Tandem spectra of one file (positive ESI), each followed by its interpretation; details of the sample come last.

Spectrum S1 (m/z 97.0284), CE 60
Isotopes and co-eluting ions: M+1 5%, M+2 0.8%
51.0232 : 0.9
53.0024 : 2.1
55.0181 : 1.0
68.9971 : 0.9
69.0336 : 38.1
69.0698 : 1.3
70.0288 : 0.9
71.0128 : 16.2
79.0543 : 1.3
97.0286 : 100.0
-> Ion formula C5H5O2+; adduct and structure open. tR 305 s.
Assigned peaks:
  m/z 97.0286 C5H5O2+ (precursor)
  m/z 71.0128 C3H3O2+ (C2H2 lost)
  m/z 69.0336 C4H5O+ (CO lost)
  m/z 53.0024 C3HO+ (C2H4O lost)

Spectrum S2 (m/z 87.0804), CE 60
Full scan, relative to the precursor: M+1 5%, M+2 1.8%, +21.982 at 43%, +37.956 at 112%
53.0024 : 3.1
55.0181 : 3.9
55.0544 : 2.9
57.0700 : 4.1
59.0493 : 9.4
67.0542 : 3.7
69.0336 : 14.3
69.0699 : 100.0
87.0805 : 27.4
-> Ion C5H11O+, likely [M+H]+ of C5H10O; structure open. tR 296 s.
Structure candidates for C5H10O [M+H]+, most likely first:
  Cyclopentanol, OC1CCCC1, p=0.25
  2-Methyltetrahydrofuran, CC1CCCO1, p=0.05
  Isoprenol, C=C(C)CCO, p=0.04
  Tetrahydropyran, C1CCOCC1, p=0.03
  something else, p=0.63
Assigned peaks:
  m/z 87.0805 C5H11O+ (precursor)
  m/z 69.0699 C5H9+ (H2O lost)
  m/z 59.0493 C3H7O+ (C2H4 lost)
  m/z 57.0700 C4H9+ (CH2O lost)

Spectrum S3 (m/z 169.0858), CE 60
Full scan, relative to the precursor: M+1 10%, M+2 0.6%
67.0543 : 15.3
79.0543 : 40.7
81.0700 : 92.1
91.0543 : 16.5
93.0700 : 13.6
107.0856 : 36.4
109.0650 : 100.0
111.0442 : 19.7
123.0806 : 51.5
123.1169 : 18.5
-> Ion C9H13O3+, likely [M+H]+ of C9H12O3; structure open. tR 283 s.
Structure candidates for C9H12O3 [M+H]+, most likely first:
  3-methyl-2-(3-oxobutyl)-2H-furan-5-one, CC(=O)CCC1OC(=O)C=C1C, p=0.18
  3,5-dimethyl-5-(2-oxopropyl)furan-2-one, CC(=O)CC1(C)C=C(C)C(=O)O1, p=0.05
  something else, p=0.77
Assigned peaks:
  m/z 123.0806 C8H11O+ (CH2O2 lost)
  m/z 111.0442 C6H7O2+ (C3H6O lost)
  m/z 109.0650 C7H9O+ (C2H4O2 lost)
  m/z 107.0856 C8H11+ (CH2O3 lost)
  m/z 93.0700 C7H9+ (C2H4O3 lost)
  m/z 91.0543 C7H7+ (C2H6O3 lost)
  m/z 81.0700 C6H9+ (C3H4O3 lost)
  m/z 79.0543 C6H7+ (C3H6O3 lost)
  m/z 67.0543 C5H7+ (C4H6O3 lost)

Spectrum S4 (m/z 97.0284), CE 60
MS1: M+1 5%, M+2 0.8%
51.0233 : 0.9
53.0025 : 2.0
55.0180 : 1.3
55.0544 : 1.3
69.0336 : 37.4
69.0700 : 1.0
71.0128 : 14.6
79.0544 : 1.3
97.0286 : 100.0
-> Ion formula C5H5O2+; adduct and structure open. tR 296 s.
Assigned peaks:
  m/z 97.0286 C5H5O2+ (precursor)
  m/z 71.0128 C3H3O2+ (C2H2 lost)
  m/z 69.0336 C4H5O+ (CO lost)
  m/z 53.0025 C3HO+ (C2H4O lost)

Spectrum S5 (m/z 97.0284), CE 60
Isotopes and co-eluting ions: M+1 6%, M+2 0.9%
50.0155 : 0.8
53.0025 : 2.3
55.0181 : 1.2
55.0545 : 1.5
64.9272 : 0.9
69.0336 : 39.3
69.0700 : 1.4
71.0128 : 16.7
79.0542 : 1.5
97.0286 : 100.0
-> Ion formula C5H5O2+; adduct and structure open. tR 278 s.
Assigned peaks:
  m/z 97.0286 C5H5O2+ (precursor)
  m/z 71.0128 C3H3O2+ (C2H2 lost)
  m/z 69.0336 C4H5O+ (CO lost)
  m/z 53.0025 C3HO+ (C2H4O lost)

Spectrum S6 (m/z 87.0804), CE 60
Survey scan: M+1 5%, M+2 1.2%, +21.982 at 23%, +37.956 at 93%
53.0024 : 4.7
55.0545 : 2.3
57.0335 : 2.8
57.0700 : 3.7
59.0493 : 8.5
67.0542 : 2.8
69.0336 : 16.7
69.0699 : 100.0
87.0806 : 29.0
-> Ion C5H11O+, likely [M+H]+ of C5H10O; structure open. tR 286 s.
Structure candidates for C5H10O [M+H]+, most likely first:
  Cyclopentanol, OC1CCCC1, p=0.25
  2-Methyltetrahydrofuran, CC1CCCO1, p=0.05
  Isoprenol, C=C(C)CCO, p=0.04
  Tetrahydropyran, C1CCOCC1, p=0.03
  something else, p=0.63
Assigned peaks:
  m/z 87.0806 C5H11O+ (precursor)
  m/z 69.0699 C5H9+ (H2O lost)
  m/z 59.0493 C3H7O+ (C2H4 lost)

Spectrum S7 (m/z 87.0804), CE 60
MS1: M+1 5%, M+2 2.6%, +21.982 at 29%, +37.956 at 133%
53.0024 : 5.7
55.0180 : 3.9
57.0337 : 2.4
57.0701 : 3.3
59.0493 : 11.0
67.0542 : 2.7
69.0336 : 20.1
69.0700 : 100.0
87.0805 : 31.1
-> Ion C5H11O+, likely [M+H]+ of C5H10O; structure open. Likely class: Organooxygen compounds. tR 271 s.
Structure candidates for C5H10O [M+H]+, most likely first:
  2-methyl-3-buten-2-ol, C=CC(C)(C)O, p=0.33
  Cyclopentanol, OC1CCCC1, p=0.08
  2-Pentanone, CCCC(C)=O, p=0.03
  Isovaleraldehyde, CC(C)CC=O, p=0.03
  2-methylbutanal, CCC(C)C=O, p=0.03
  something else, p=0.50
Assigned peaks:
  m/z 87.0805 C5H11O+ (precursor)
  m/z 69.0700 C5H9+ (H2O lost)
  m/z 59.0493 C3H7O+ (C2H4 lost)

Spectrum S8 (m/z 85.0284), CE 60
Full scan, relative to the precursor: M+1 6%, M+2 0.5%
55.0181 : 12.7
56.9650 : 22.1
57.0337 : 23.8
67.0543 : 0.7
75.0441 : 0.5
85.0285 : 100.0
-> Ion formula C4H5O2+; adduct and structure open. tR 277 s.
Assigned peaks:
  m/z 85.0285 C4H5O2+ (precursor)
  m/z 57.0337 C3H5O+ (CO lost)
  m/z 55.0181 C3H3O+ (CH2O lost)

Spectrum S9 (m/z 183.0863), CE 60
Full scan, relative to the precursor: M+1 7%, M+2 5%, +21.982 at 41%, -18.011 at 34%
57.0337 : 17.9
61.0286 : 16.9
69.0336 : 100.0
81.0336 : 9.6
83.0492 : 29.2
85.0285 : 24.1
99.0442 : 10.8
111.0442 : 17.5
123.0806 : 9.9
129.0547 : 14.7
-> [M+H]+ of C6H14O6. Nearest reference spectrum Mannitol, OCC(O)C(O)C(O)C(O)CO; the fit is partial, so an isomer is as likely. Compound class: Organooxygen compounds. tR 301 s.
Assigned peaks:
  m/z 129.0547 C6H9O3+ (3 H2O lost)
  m/z 111.0442 C6H7O2+ (H8O4 lost)
  m/z 99.0442 C5H7O2+ (CH8O4 lost)
  m/z 85.0285 C4H5O2+ (C2H10O4 lost)
  m/z 83.0492 C5H7O+ (CH8O5 lost)
  m/z 81.0336 C5H5O+ (CH10O5 lost)
  m/z 69.0336 C4H5O+ (C2H10O5 lost)
  m/z 61.0286 C2H5O2+ (C4H10O4 lost)
  m/z 57.0337 C3H5O+ (C3H10O5 lost)

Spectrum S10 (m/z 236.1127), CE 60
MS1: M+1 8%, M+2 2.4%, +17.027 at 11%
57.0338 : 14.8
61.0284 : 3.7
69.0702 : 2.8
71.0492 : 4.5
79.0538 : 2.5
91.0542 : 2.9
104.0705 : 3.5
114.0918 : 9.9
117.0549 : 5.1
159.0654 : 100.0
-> Ion C9H18NO6+, likely [M+NH4]+ of C9H14O6; structure open. tR 298 s.
Structure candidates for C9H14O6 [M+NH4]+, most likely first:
  triacetin, CC(=O)OCC(COC(C)=O)OC(C)=O, p=0.30
  1,1-diacetyloxypropan-2-yl acetate, CC(=O)OC(C)C(OC(C)=O)OC(C)=O, p=0.22
  3,3-diacetyloxypropyl acetate, CC(=O)OCCC(OC(C)=O)OC(C)=O, p=0.07
  (5-acetyloxy-1,4-dioxan-2-yl)methyl acetate, CC(=O)OCC1COC(OC(C)=O)CO1, p=0.04
  2,2-diacetyloxypropyl acetate, CC(=O)OCC(C)(OC(C)=O)OC(C)=O, p=0.03
  something else, p=0.34
Assigned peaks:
  m/z 159.0654 C7H11O4+ (C2H7NO2 lost)
  m/z 117.0549 C5H9O3+ (C4H9NO3 lost)
  m/z 71.0492 C4H7O+ (C5H11NO5 lost)
  m/z 57.0338 C3H5O+ (C6H13NO5 lost)

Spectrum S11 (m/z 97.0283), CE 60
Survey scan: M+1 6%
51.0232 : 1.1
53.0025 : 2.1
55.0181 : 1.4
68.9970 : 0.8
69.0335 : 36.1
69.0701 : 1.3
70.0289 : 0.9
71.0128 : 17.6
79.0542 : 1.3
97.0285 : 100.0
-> Ion formula C5H5O2+; adduct and structure open. tR 314 s.
Assigned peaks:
  m/z 97.0285 C5H5O2+ (precursor)
  m/z 71.0128 C3H3O2+ (C2H2 lost)
  m/z 69.0335 C4H5O+ (CO lost)
  m/z 53.0025 C3HO+ (C2H4O lost)

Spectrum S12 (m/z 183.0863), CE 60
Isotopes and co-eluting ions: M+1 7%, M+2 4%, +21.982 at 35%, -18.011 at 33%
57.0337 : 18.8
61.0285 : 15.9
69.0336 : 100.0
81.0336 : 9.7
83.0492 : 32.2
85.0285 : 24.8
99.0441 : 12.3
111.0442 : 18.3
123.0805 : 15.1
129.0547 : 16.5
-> C6H14O6, [M+H]+: Mannitol or an isomer (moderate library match). OCC(O)C(O)C(O)C(O)CO. (Organic oxygen compounds / Organooxygen compounds). tR 283 s.
Assigned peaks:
  m/z 129.0547 C6H9O3+ (3 H2O lost)
  m/z 111.0442 C6H7O2+ (H8O4 lost)
  m/z 99.0441 C5H7O2+ (CH8O4 lost)
  m/z 85.0285 C4H5O2+ (C2H10O4 lost)
  m/z 83.0492 C5H7O+ (CH8O5 lost)
  m/z 81.0336 C5H5O+ (CH10O5 lost)
  m/z 69.0336 C4H5O+ (C2H10O5 lost)
  m/z 61.0285 C2H5O2+ (C4H10O4 lost)
  m/z 57.0337 C3H5O+ (C3H10O5 lost)

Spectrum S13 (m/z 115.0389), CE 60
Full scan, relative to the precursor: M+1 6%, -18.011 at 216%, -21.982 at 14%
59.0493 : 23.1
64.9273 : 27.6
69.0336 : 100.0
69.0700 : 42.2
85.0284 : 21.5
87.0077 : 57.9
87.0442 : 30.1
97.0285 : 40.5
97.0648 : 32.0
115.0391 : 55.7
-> Ion C5H7O3+, likely [M+H]+ of C5H6O3; structure open. tR 277 s.
Structure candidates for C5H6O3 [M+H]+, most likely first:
  CC1=C(O)C(=O)CO1, p=0.20
  3,4-dihydrodioxepin-5-one, O=C1C=COOCC1, p=0.10
  2H-pyran-4,5-diol, OC1=CCOC=C1O, p=0.05
  2,7-dioxabicyclo[4.1.0]heptan-5-one, O=C1CCOC2OC12, p=0.05
  something else, p=0.60
Assigned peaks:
  m/z 115.0391 C5H7O3+ (precursor)
  m/z 97.0285 C5H5O2+ (H2O lost)
  m/z 87.0442 C4H7O2+ (CO lost)
  m/z 87.0077 C3H3O3+ (C2H4 lost)
  m/z 85.0284 C4H5O2+ (CH2O lost)
  m/z 69.0336 C4H5O+ (CH2O2 lost)
  m/z 59.0493 C3H7O+ (C2O2 lost)

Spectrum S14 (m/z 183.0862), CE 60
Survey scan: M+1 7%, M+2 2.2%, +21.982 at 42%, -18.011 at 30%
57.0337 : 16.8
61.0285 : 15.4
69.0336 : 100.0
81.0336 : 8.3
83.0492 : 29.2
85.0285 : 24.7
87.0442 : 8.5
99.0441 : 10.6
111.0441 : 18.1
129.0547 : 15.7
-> Formula C6H14O6, ion [M+H]+. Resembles Mannitol (OCC(O)C(O)C(O)C(O)CO) but not peak for peak; possibly an isomer. Belongs to Organic oxygen compounds > Organooxygen compounds. tR 318 s.
Assigned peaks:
  m/z 129.0547 C6H9O3+ (3 H2O lost)
  m/z 111.0441 C6H7O2+ (H8O4 lost)
  m/z 99.0441 C5H7O2+ (CH8O4 lost)
  m/z 87.0442 C4H7O2+ (C2H8O4 lost)
  m/z 85.0285 C4H5O2+ (C2H10O4 lost)
  m/z 83.0492 C5H7O+ (CH8O5 lost)
  m/z 81.0336 C5H5O+ (CH10O5 lost)
  m/z 69.0336 C4H5O+ (C2H10O5 lost)
  m/z 61.0285 C2H5O2+ (C4H10O4 lost)
  m/z 57.0337 C3H5O+ (C3H10O5 lost)

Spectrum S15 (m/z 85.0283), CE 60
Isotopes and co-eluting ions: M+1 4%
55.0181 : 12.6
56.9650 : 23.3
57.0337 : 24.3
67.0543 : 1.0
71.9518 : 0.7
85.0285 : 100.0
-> Ion formula C4H5O2+; adduct and structure open. tR 286 s.
Assigned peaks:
  m/z 85.0285 C4H5O2+ (precursor)
  m/z 57.0337 C3H5O+ (CO lost)
  m/z 55.0181 C3H3O+ (CH2O lost)

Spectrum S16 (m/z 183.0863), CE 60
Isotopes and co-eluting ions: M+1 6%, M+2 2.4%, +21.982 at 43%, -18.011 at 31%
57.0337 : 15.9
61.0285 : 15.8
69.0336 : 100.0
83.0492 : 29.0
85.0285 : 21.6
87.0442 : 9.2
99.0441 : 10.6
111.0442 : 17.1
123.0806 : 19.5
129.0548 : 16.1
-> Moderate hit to Mannitol, OCC(O)C(O)C(O)C(O)CO; C6H14O6 as [M+H]+. The formula is firmer than the structure. (Organooxygen compounds). tR 310 s.
Assigned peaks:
  m/z 129.0548 C6H9O3+ (3 H2O lost)
  m/z 111.0442 C6H7O2+ (H8O4 lost)
  m/z 99.0441 C5H7O2+ (CH8O4 lost)
  m/z 87.0442 C4H7O2+ (C2H8O4 lost)
  m/z 85.0285 C4H5O2+ (C2H10O4 lost)
  m/z 83.0492 C5H7O+ (CH8O5 lost)
  m/z 69.0336 C4H5O+ (C2H10O5 lost)
  m/z 61.0285 C2H5O2+ (C4H10O4 lost)
  m/z 57.0337 C3H5O+ (C3H10O5 lost)

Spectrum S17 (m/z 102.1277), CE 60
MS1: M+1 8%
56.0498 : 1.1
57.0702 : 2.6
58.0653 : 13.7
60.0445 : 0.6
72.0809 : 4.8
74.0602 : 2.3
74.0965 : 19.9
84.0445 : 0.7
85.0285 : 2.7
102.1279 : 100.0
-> Ion formula C6H16N+; adduct and structure open. Likely class: Organonitrogen compounds. tR 288 s.
Assigned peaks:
  m/z 102.1279 C6H16N+ (precursor)
  m/z 74.0965 C4H12N+ (C2H4 lost)
  m/z 72.0809 C4H10N+ (C2H6 lost)
  m/z 58.0653 C3H8N+ (C3H8 lost)
  m/z 57.0702 C4H9+ (C2H7N lost)

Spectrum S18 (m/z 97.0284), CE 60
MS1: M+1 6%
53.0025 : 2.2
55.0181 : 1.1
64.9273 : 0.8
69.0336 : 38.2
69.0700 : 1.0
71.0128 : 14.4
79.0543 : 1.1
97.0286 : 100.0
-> Ion formula C5H5O2+; adduct and structure open. tR 287 s.
Assigned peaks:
  m/z 97.0286 C5H5O2+ (precursor)
  m/z 71.0128 C3H3O2+ (C2H2 lost)
  m/z 69.0336 C4H5O+ (CO lost)
  m/z 53.0025 C3HO+ (C2H4O lost)

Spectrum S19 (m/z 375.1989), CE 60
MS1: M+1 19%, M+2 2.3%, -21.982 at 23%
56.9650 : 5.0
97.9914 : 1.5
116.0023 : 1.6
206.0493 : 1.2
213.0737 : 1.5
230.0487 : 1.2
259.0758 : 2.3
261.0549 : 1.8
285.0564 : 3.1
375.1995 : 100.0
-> No annotation. tR 301 s.

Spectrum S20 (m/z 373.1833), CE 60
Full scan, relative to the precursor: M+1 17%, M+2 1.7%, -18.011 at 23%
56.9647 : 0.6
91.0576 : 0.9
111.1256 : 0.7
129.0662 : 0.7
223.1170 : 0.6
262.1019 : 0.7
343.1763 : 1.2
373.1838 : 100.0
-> Not annotated. tR 295 s.

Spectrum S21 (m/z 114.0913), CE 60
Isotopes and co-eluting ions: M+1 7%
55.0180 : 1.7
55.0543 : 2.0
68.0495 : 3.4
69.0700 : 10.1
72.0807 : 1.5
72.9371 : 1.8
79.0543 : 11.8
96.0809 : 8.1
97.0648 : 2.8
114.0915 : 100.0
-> Ion formula C6H12NO+; adduct and structure open. Possibly formed in the source. tR 298 s.
Assigned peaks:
  m/z 114.0915 C6H12NO+ (precursor)
  m/z 97.0648 C6H9O+ (NH3 lost)
  m/z 96.0809 C6H10N+ (H2O lost)
  m/z 79.0543 C6H7+ (H2O + NH3 lost)
  m/z 72.0807 C4H10N+ (C2H2O lost)
  m/z 69.0700 C5H9+ (CH3NO lost)
  m/z 68.0495 C4H6N+ (C2H6O lost)
  m/z 55.0543 C4H7+ (C2H5NO lost)
  m/z 55.0180 C3H3O+ (C3H9N lost)

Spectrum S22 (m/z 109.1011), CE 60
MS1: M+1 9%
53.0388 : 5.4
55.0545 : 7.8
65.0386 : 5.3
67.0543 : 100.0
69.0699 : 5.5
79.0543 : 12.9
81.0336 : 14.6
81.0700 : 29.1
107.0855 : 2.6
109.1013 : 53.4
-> Ion formula C8H13+; adduct and structure open. tR 315 s.
Assigned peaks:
  m/z 109.1013 C8H13+ (precursor)
  m/z 81.0700 C6H9+ (C2H4 lost)
  m/z 79.0543 C6H7+ (C2H6 lost)
  m/z 69.0699 C5H9+ (C3H4 lost)
  m/z 67.0543 C5H7+ (C3H6 lost)
  m/z 65.0386 C5H5+ (C3H8 lost)
  m/z 55.0545 C4H7+ (C4H6 lost)
  m/z 53.0388 C4H5+ (C4H8 lost)

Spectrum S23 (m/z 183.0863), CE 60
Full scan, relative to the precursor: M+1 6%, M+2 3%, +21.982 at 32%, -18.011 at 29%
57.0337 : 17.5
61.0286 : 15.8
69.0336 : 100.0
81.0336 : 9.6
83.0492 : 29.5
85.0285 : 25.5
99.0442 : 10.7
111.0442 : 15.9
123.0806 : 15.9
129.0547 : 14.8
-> Formula C6H14O6, ion [M+H]+. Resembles Mannitol (OCC(O)C(O)C(O)C(O)CO) but not peak for peak; possibly an isomer. Compound class: Organic oxygen compounds > Organooxygen compounds. tR 274 s.
Assigned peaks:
  m/z 129.0547 C6H9O3+ (3 H2O lost)
  m/z 111.0442 C6H7O2+ (H8O4 lost)
  m/z 99.0442 C5H7O2+ (CH8O4 lost)
  m/z 85.0285 C4H5O2+ (C2H10O4 lost)
  m/z 83.0492 C5H7O+ (CH8O5 lost)
  m/z 81.0336 C5H5O+ (CH10O5 lost)
  m/z 69.0336 C4H5O+ (C2H10O5 lost)
  m/z 61.0286 C2H5O2+ (C4H10O4 lost)
  m/z 57.0337 C3H5O+ (C3H10O5 lost)

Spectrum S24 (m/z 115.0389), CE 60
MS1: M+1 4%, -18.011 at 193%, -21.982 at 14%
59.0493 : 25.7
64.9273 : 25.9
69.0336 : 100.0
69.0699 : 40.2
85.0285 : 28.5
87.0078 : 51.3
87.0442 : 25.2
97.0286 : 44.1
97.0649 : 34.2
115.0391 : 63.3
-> Ion formula C5H7O3+; adduct and structure open. tR 288 s.
Assigned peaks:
  m/z 115.0391 C5H7O3+ (precursor)
  m/z 97.0286 C5H5O2+ (H2O lost)
  m/z 87.0442 C4H7O2+ (CO lost)
  m/z 87.0078 C3H3O3+ (C2H4 lost)
  m/z 85.0285 C4H5O2+ (CH2O lost)
  m/z 69.0336 C4H5O+ (CH2O2 lost)
  m/z 59.0493 C3H7O+ (C2O2 lost)

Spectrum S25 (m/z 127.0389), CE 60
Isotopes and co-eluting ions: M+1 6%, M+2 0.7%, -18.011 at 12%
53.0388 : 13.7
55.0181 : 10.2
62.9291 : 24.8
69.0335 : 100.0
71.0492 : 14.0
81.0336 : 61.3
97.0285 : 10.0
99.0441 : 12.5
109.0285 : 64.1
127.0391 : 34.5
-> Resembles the [M+H-H2O]+ spectrum of Monomethyl glutaric acid (COC(=O)CCCC(=O)O, m/z 129.0546); the precursor differs by -H2. (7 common, 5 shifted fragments) That gives C6H7O3+. The scaffold is a hypothesis. tR 285 s.
Assigned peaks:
  m/z 127.0391 C6H7O3+ (precursor)
  m/z 109.0285 C6H5O2+ (H2O lost)
  m/z 99.0441 C5H7O2+ (CO lost)
  m/z 97.0285 C5H5O2+ (CH2O lost)
  m/z 81.0336 C5H5O+ (CH2O2 lost)
  m/z 71.0492 C4H7O+ (C2O2 lost)
  m/z 69.0335 C4H5O+ (C2H2O2 lost)
  m/z 55.0181 C3H3O+ (C3H4O2 lost)
  m/z 53.0388 C4H5+ (C2H2O3 lost)

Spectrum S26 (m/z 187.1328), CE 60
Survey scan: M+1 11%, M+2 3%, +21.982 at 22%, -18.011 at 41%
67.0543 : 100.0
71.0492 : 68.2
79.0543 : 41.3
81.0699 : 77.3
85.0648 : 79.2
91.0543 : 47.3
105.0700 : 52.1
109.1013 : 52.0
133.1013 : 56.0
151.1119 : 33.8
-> Ion formula C10H19O3+; adduct and structure open. tR 303 s.
Assigned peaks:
  m/z 151.1119 C10H15O+ (2 H2O lost)
  m/z 133.1013 C10H13+ (3 H2O lost)
  m/z 109.1013 C8H13+ (C2H6O3 lost)
  m/z 105.0700 C8H9+ (C2H10O3 lost)
  m/z 91.0543 C7H7+ (C3H12O3 lost)
  m/z 85.0648 C5H9O+ (C5H10O2 lost)
  m/z 81.0699 C6H9+ (C4H10O3 lost)
  m/z 79.0543 C6H7+ (C4H12O3 lost)
  m/z 71.0492 C4H7O+ (C6H12O2 lost)
  m/z 67.0543 C5H7+ (C5H12O3 lost)

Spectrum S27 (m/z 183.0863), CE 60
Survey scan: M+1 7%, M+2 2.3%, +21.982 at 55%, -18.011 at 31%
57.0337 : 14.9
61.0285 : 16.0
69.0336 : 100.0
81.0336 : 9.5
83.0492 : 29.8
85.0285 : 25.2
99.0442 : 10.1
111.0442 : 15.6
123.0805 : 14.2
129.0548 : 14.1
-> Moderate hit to Mannitol, OCC(O)C(O)C(O)C(O)CO; C6H14O6 as [M+H]+. The formula is firmer than the structure. Belongs to Organic oxygen compounds > Organooxygen compounds. tR 292 s.
Assigned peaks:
  m/z 129.0548 C6H9O3+ (3 H2O lost)
  m/z 111.0442 C6H7O2+ (H8O4 lost)
  m/z 99.0442 C5H7O2+ (CH8O4 lost)
  m/z 85.0285 C4H5O2+ (C2H10O4 lost)
  m/z 83.0492 C5H7O+ (CH8O5 lost)
  m/z 81.0336 C5H5O+ (CH10O5 lost)
  m/z 69.0336 C4H5O+ (C2H10O5 lost)
  m/z 61.0285 C2H5O2+ (C4H10O4 lost)
  m/z 57.0337 C3H5O+ (C3H10O5 lost)

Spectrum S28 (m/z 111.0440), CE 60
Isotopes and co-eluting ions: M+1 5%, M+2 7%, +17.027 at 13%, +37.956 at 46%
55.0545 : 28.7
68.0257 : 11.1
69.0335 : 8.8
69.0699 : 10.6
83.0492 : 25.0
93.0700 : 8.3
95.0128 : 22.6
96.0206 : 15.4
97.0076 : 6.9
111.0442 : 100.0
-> Ion formula C6H7O2+; adduct and structure open. tR 315 s.
Assigned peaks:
  m/z 111.0442 C6H7O2+ (precursor)
  m/z 96.0206 C5H4O2+•
  m/z 95.0128 C5H3O2+ (CH4 lost)
  m/z 83.0492 C5H7O+ (CO lost)
  m/z 69.0335 C4H5O+ (C2H2O lost)
  m/z 55.0545 C4H7+ (C2O2 lost)

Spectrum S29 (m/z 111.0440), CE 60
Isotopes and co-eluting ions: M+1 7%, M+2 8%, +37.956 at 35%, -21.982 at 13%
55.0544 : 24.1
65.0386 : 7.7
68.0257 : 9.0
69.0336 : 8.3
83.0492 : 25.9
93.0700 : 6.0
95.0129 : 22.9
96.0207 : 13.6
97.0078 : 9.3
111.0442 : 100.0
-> Ion formula C6H7O2+; adduct and structure open. tR 285 s.
Assigned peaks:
  m/z 111.0442 C6H7O2+ (precursor)
  m/z 96.0207 C5H4O2+•
  m/z 95.0129 C5H3O2+ (CH4 lost)
  m/z 83.0492 C5H7O+ (CO lost)
  m/z 69.0336 C4H5O+ (C2H2O lost)
  m/z 65.0386 C5H5+ (CH2O2 lost)
  m/z 55.0544 C4H7+ (C2O2 lost)

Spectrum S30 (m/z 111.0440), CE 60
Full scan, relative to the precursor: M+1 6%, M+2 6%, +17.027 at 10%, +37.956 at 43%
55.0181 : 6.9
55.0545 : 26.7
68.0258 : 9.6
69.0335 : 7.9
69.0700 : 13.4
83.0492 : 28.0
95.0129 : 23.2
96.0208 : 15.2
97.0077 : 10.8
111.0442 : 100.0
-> Ion formula C6H7O2+; adduct and structure open. tR 295 s.
Assigned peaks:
  m/z 111.0442 C6H7O2+ (precursor)
  m/z 96.0208 C5H4O2+•
  m/z 95.0129 C5H3O2+ (CH4 lost)
  m/z 83.0492 C5H7O+ (CO lost)
  m/z 69.0335 C4H5O+ (C2H2O lost)
  m/z 55.0545 C4H7+ (C2O2 lost)
  m/z 55.0181 C3H3O+ (C3H4O lost)

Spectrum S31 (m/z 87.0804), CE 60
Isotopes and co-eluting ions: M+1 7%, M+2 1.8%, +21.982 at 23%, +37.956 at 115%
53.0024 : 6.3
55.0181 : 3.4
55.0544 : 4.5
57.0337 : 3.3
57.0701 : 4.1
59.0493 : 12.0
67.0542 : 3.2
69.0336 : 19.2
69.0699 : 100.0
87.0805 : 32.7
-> Ion C5H11O+, likely [M+H]+ of C5H10O; structure open. tR 316 s.
Structure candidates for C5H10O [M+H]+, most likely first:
  Cyclopentanol, OC1CCCC1, p=0.25
  2-Methyltetrahydrofuran, CC1CCCO1, p=0.05
  Isoprenol, C=C(C)CCO, p=0.04
  Tetrahydropyran, C1CCOCC1, p=0.03
  something else, p=0.63
Assigned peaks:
  m/z 87.0805 C5H11O+ (precursor)
  m/z 69.0699 C5H9+ (H2O lost)
  m/z 59.0493 C3H7O+ (C2H4 lost)
  m/z 57.0701 C4H9+ (CH2O lost)
  m/z 55.0544 C4H7+ (CH4O lost)

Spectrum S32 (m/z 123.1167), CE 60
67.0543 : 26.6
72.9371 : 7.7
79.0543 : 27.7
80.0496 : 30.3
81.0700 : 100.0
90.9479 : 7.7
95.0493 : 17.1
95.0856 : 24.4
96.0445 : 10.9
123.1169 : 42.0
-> Ion formula C9H15+; adduct and structure open. tR 311 s.
Assigned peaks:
  m/z 123.1169 C9H15+ (precursor)
  m/z 95.0856 C7H11+ (C2H4 lost)
  m/z 81.0700 C6H9+ (C3H6 lost)
  m/z 79.0543 C6H7+ (C3H8 lost)
  m/z 67.0543 C5H7+ (C4H8 lost)

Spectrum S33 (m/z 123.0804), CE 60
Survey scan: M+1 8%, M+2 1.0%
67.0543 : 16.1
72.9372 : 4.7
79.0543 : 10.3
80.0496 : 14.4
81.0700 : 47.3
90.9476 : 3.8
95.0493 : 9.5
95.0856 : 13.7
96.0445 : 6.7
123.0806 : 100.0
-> Ion formula C8H11O+; adduct and structure open. Likely class: Phenols. tR 300 s.
Assigned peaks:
  m/z 123.0806 C8H11O+ (precursor)
  m/z 95.0856 C7H11+ (CO lost)
  m/z 95.0493 C6H7O+ (C2H4 lost)
  m/z 81.0700 C6H9+ (C2H2O lost)
  m/z 79.0543 C6H7+ (C2H4O lost)
  m/z 67.0543 C5H7+ (C3H4O lost)

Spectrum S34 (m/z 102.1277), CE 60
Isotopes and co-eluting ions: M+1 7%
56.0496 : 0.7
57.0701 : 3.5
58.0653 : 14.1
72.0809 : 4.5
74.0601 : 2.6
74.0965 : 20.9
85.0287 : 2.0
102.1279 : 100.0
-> Ion formula C6H16N+; adduct and structure open. Likely class: Organonitrogen compounds. tR 316 s.
Assigned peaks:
  m/z 102.1279 C6H16N+ (precursor)
  m/z 74.0965 C4H12N+ (C2H4 lost)
  m/z 72.0809 C4H10N+ (C2H6 lost)
  m/z 58.0653 C3H8N+ (C3H8 lost)
  m/z 57.0701 C4H9+ (C2H7N lost)

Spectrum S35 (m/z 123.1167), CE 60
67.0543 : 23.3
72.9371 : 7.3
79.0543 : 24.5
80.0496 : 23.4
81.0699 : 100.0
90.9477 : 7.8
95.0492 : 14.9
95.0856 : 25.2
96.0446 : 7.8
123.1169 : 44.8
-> Ion formula C9H15+; adduct and structure open. tR 283 s.
Assigned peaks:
  m/z 123.1169 C9H15+ (precursor)
  m/z 95.0856 C7H11+ (C2H4 lost)
  m/z 81.0699 C6H9+ (C3H6 lost)
  m/z 79.0543 C6H7+ (C3H8 lost)
  m/z 67.0543 C5H7+ (C4H8 lost)

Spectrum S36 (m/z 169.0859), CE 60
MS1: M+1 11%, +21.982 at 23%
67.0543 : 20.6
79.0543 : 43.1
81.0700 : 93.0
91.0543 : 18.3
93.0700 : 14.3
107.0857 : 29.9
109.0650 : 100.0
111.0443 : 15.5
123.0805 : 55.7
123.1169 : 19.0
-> Ion formula C9H13O3+; adduct and structure open. tR 292 s.
Assigned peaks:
  m/z 123.0805 C8H11O+ (CH2O2 lost)
  m/z 111.0443 C6H7O2+ (C3H6O lost)
  m/z 109.0650 C7H9O+ (C2H4O2 lost)
  m/z 107.0857 C8H11+ (CH2O3 lost)
  m/z 93.0700 C7H9+ (C2H4O3 lost)
  m/z 91.0543 C7H7+ (C2H6O3 lost)
  m/z 81.0700 C6H9+ (C3H4O3 lost)
  m/z 79.0543 C6H7+ (C3H6O3 lost)
  m/z 67.0543 C5H7+ (C4H6O3 lost)

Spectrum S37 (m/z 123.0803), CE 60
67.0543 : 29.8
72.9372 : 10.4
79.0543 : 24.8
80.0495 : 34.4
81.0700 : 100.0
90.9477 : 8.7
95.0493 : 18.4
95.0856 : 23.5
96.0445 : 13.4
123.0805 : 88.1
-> Ion C8H11O+, likely [M+H]+ of C8H10O; structure open. Likely class: Phenols. tR 291 s.
Structure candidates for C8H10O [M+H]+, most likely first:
  3,4-Xylenol, Cc1ccc(O)cc1C, p=0.06
  2-Methylbenzyl alcohol, Cc1ccccc1CO, p=0.04
  2,4-dimethylphenol, Cc1ccc(O)c(C)c1, p=0.04
  4-Ethylphenol, CCc1ccc(O)cc1, p=0.04
  2,6-Xylenol, Cc1cccc(C)c1O, p=0.04
  something else, p=0.78
Assigned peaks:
  m/z 123.0805 C8H11O+ (precursor)
  m/z 95.0856 C7H11+ (CO lost)
  m/z 95.0493 C6H7O+ (C2H4 lost)
  m/z 81.0700 C6H9+ (C2H2O lost)
  m/z 79.0543 C6H7+ (C2H4O lost)
  m/z 67.0543 C5H7+ (C3H4O lost)

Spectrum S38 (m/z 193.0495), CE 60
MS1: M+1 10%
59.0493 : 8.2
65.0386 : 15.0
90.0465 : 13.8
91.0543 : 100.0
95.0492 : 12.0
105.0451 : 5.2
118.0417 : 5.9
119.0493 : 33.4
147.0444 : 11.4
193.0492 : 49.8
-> Ion C10H9O4+, likely [M+H]+ of C10H8O4; structure open. tR 273 s.
Assigned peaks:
  m/z 193.0492 C10H9O4+ (precursor)
  m/z 147.0444 C9H7O2+ (CH2O2 lost)
  m/z 119.0493 C8H7O+ (C2H2O3 lost)
  m/z 95.0492 C6H7O+ (C4H2O3 lost)
  m/z 91.0543 C7H7+ (C3H2O4 lost)
  m/z 90.0465 C7H6+•
  m/z 65.0386 C5H5+ (C5H4O4 lost)

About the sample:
Species: Cormus domestica
MS platform: Thermo Q Exactive Orbitrap
Material: fruit
Extract: ethanol:water 4:1
Time: T2 (ripening stage 2)
Method: positive mode, data-dependent top5 MS2
This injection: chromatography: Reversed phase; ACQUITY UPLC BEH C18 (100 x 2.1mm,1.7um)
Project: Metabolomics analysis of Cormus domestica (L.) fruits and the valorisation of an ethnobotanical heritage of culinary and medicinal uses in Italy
